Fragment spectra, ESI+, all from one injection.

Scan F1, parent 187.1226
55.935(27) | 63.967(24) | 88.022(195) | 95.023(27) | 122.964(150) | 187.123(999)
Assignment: Not annotated. Retention 7.6 min.

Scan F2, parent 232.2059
148.111(85) "C10H14N+ (C6H12 lost)" | 163.870(59) | 174.128(134) "C12H16N+ (C4H10 lost)" | 191.031(72) | 203.097(67) | 232.206(999) "precursor"
Assignment: Composition C16H26N+; not identified further. Retention 8.6 min.

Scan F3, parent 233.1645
148.085(79) | 148.112(130) "C10H14N+ (C4H7NO lost)" | 169.024(55) | 174.128(122) "C12H16N+ (C2H5NO lost)" | 233.165(999) "precursor"
Assignment: Composition C14H21N2O+; not identified further. Retention 9.3 min.

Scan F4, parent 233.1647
148.085(65) | 148.112(220) "C10H14N+ (C4H7NO lost)" | 168.036(58) | 174.127(222) "C12H16N+ (C2H5NO lost)" | 175.132(55) | 188.143(58) "C13H18N+ (CH3NO lost)" | 190.159(218) "C13H20N+ (HNCO lost)" | 191.967(52) | 233.165(999) "precursor"
Assignment: Composition C14H21N2O+; not identified further. Retention 8.7 min.

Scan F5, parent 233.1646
56.085(56) | 148.085(93) | 148.112(151) "C10H14N+ (C4H7NO lost)" | 159.923(78) | 174.128(157) "C12H16N+ (C2H5NO lost)" | 190.159(164) "C13H20N+ (HNCO lost)" | 233.165(999) "precursor"
Assignment: Composition C14H21N2O+; not identified further. Retention 8.6 min.

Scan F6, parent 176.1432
121.088(7) | 134.071(6) | 134.096(131) "C9H12N+ (C3H6 lost)" | 135.091(6) | 135.104(6) | 135.926(11) | 136.099(5) | 137.094(6) | 146.096(7) "C10H12N+ (C2H6 lost)" | 153.937(10) | 158.072(6) | 160.111(12) "C11H14N+ (CH4 lost)" | 161.120(9) | 176.143(999) "precursor"
Assignment: Composition C12H18N+; not identified further. Retention 9.1 min.

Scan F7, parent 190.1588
65.082(6) | 107.060(13) | 108.055(15) | 132.128(8) | 134.096(11) "C9H12N+ (C4H8 lost)" | 146.095(11) | 148.087(31) | 148.112(164) "C10H14N+ (C3H6 lost)" | 149.023(91) | 149.082(15) | 173.082(18) | 174.128(14) "C12H16N+ (CH4 lost)" | 190.159(999) "precursor"
Assignment: Composition C13H20N+; not identified further. Retention 8.8 min.

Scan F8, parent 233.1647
51.935(34) | 56.022(32) | 96.121(38) | 113.042(41) | 135.155(43) | 139.952(41) | 148.085(50) | 148.112(205) "C10H14N+ (C4H7NO lost)" | 162.128(94) "C11H16N+ (C3H5NO lost)" | 174.128(253) "C12H16N+ (C2H5NO lost)" | 188.143(70) "C13H18N+ (CH3NO lost)" | 190.158(187) "C13H20N+ (HNCO lost)" | 233.165(999) "precursor"
Assignment: Composition C14H21N2O+; not identified further. Retention 8.9 min.

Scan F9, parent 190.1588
53.929(11) | 64.967(10) | 107.061(12) | 120.081(14) "C8H10N+ (C5H10 lost)" | 134.096(14) "C9H12N+ (C4H8 lost)" | 145.937(11) | 148.087(45) | 148.112(184) "C10H14N+ (C3H6 lost)" | 149.023(102) | 167.055(14) | 172.087(15) | 173.082(27) | 174.128(19) "C12H16N+ (CH4 lost)" | 190.159(999) "precursor"
Assignment: Composition C13H20N+; not identified further. Retention 8.3 min.
Candidates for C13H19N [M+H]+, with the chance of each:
  3,3-dimethyl-6-propan-2-yl-1,2-dihydroindole, CC(C)c1ccc2c(c1)NCC2(C)C, p=0.04
  2-methyl-8-propan-2-yl-1,2,3,4-tetrahydroquinoline, CC1CCc2cccc(C(C)C)c2N1, p=0.04
  3,3-dimethyl-7-propan-2-yl-1,2-dihydroindole, CC(C)c1cccc2c1NCC2(C)C, p=0.04
  something else, p=0.88

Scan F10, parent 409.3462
55.005(64) | 70.984(70) | 79.911(61) | 81.070(178) "C6H9+" | 87.977(93) | 95.085(429) "C7H11+" | 107.085(178) "C8H11+" | 109.101(338) "C8H13+" | 119.086(99) "C9H11+" | 133.101(152) "C10H13+" | 135.117(141) "C10H15+" | 145.101(134) "C11H13+" | 147.117(139) "C11H15+" | 149.133(168) "C11H17+" | 159.117(185) "C12H15+" | 163.148(88) "C12H19+" | 173.133(97) "C13H17+" | 175.148(93) "C13H19+" | 177.164(177) "C13H21+" | 187.148(130) "C14H19+" | 189.164(121) "C14H21+" | 201.164(397) "C15H21+" | 203.179(399) "C15H23+" | 213.012(70) | 215.179(171) "C16H23+" | 228.889(89) | 384.922(82) | 409.345(999) "precursor"
Assignment: Composition C29H45O+; not identified further. Retention 8.0 min.

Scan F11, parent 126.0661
57.935(23) | 59.061(9) "C2H7N2+ (C3HNO lost)" | 83.060(8) "C4H7N2+ (HNCO lost)" | 84.044(94) "C4H6NO+ (CH2N2 lost)" | 84.056(19) "C3H6N3+ (C2H2O lost)" | 84.081(7) | 84.946(8) | 85.040(25) "C3H5N2O+ (C2H3N lost)" | 97.076(5) | 102.956(11) | 116.972(17) | 126.066(999) "precursor"
Assignment: C5H8N3O+; most likely C5H7N3O as [M+H]+. No structure assigned. Retention 9.4 min.
Candidates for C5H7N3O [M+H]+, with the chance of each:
  2-amino-4-hydroxy-6-methylpyrimidine, Cc1cc(O)nc(N)n1, p=0.48
  something else, p=0.52

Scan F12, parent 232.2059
75.065(30) | 148.112(149) "C10H14N+ (C6H12 lost)" | 149.081(43) | 174.128(169) "C12H16N+ (C4H10 lost)" | 188.143(42) "C13H18N+ (C3H8 lost)" | 232.206(999) "precursor"
Assignment: Composition C16H26N+; not identified further. Retention 8.9 min.

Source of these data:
Sample origin: Rattus
Acquired on: Q Exactive
Preparation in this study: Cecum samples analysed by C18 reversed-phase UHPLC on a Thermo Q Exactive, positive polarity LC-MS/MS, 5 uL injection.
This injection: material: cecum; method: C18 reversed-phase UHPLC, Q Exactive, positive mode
Project: SEED - Rat Cecum
